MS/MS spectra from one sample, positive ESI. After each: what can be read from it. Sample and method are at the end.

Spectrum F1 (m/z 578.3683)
strong (>30%): 104.107 [C5H14NO+]
medium (5-30%): 60.081 [C3H10N+] 132.102 [C6H14NO2+] 560.356 578.372 [C32H52NO8+ (precursor)]
weak (<5%): 58.066 59.073 73.029 79.054 81.070 86.096 93.107
ID: Tentative composition C32H52NO8+. Confidence 0.52. Retention 5.3 min.

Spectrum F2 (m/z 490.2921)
strong (>30%): 104.107 [C5H14NO+] 184.073 [C5H15NO4P+]
medium (5-30%): 60.081 [C3H10N+] 86.096 [C5H12N+] 125.000 [C2H6O4P+] 472.281 [C24H43NO6P+ loss of H2O] 490.293 [C24H45NO7P+ (precursor)]
ID: Level 3: LPC 16:3 | C24H44NO7P | [M+H]+. Double-bond position and branching are not determined. Retention 5.3 min.

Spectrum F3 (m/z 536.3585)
strong (>30%): 518.348 [C30H48NO6+ loss of H2O]
medium (5-30%): 58.066 [C3H8N+] 59.073 60.081 [C3H10N+] 91.054 [C7H7+] 100.112 [C6H14N+] 104.107 [C5H14NO+] 114.025 116.107 [C6H14NO+] 125.913 144.101 [C7H14NO2+] 184.074 236.149 [C10H22NO5+] 290.160 [C13H24NO6+] 316.011 384.238 [C20H34NO6+] 391.043 536.357 [C30H50NO7+ (precursor)]
ID: Tentative composition C30H50NO7+. Confidence 0.51. Retention 5.1 min.

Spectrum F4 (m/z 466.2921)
strong (>30%): 184.073 [C5H15NO4P+] 236.149
medium (5-30%): 58.066 [C3H8N+] 59.073 60.081 [C3H10N+] 79.055 [C6H7+] 86.096 [C5H12N+] 93.070 [C7H9+] 100.112 [C6H14N+] 104.107 [C5H14NO+] 144.102 [C7H14NO2+] 448.306
weak (<5%): 67.055 [C5H7+] 69.070 91.054 105.070 107.086 121.101
ID: Lipid: LPC 14:1 (C22H44NO7P, [M+H]+). Retention 5.4 min.

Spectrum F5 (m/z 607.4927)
strong (>30%): 67.055 [C5H7+] 79.054 [C6H7+] 81.070 [C6H9+] 93.070 [C7H9+] 95.086 [C7H11+] 105.070 [C8H9+] 107.086 [C8H11+] 109.101 [C8H13+] 119.085 [C9H11+] 121.101 [C9H13+] 131.085 [C10H11+] 133.101 [C10H13+] 135.117 [C10H15+] 145.101 [C11H13+] 147.116 [C11H15+]
medium (5-30%): 85.065 [C5H9O+] 159.116 [C12H15+] 171.117 [C13H15+]
ID: Ion C37H67O6+; neutral C37H66O6, RDBE 5; structure open. Retention 5.3 min.

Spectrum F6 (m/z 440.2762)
strong (>30%): 104.107 [C5H14NO+] 184.074 [C5H15NO4P+]
medium (5-30%): 51.012 58.066 [C3H8N+] 60.081 [C3H10N+] 79.054 [C6H7+] 86.097 [C5H12N+] 98.994 100.112 [C6H14N+] 125.001 [C2H6O4P+] 134.923 236.150 246.814 321.168 426.500
ID: Fragments are those of a lysophosphatidylcholine. Mass fits LPC 12:0, C20H42NO7P, as [M+H]+. The spectrum gives chain length, not branching or attachment site. Retention 5.1 min.

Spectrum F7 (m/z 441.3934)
strong (>30%): 67.055 [C5H7+] 81.070 [C6H9+] 93.070 [C7H9+] 95.085 [C7H11+] 107.085 [C8H11+] 109.101 [C8H13+] 121.101 [C9H13+] 123.117 [C9H15+] 135.117 [C10H15+] 149.132 [C11H17+]
medium (5-30%): 69.070 [C5H9+] 79.054 [C6H7+] 83.086 [C6H11+] 97.101 [C7H13+] 133.101 [C10H13+] 147.117 [C11H15+] 163.148 [C12H19+] 369.352 [C27H45+ loss of H8O4]
ID: Likely formula C27H52O4 ([M+H]+, ion C27H53O4+). Confidence 0.96. Retention 5.3 min.

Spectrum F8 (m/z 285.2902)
strong (>30%): 240.232 [C15H30NO+ loss of C2H7N] 285.290 [C17H37N2O+ (precursor)]
medium (5-30%): 57.070 [C4H9+] 71.086 [C5H11+] 81.070 [C6H9+] 95.085 [C7H11+] 131.086 143.086 155.086 169.101 171.117 211.148 225.163 253.159
weak (<5%): 109.101 [C8H13+] 145.101 159.117 183.116
ID: Likely formula C17H36N2O ([M+H]+, ion C17H37N2O+). Confidence 0.92. Retention 5.1 min.
Structure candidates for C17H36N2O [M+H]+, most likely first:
  N-[2-(dimethylamino)ethyl]tridecanamide, CCCCCCCCCCCCC(=O)NCCN(C)C (0.07)
  N-[3-(Dimethylamino)propyl]dodecanamide, CCCCCCCCCCCC(=O)NCCCN(C)C (0.07)
  none of these (0.86)

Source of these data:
Source given for the study: environmental samples
MS platform: Q Exactive
Method: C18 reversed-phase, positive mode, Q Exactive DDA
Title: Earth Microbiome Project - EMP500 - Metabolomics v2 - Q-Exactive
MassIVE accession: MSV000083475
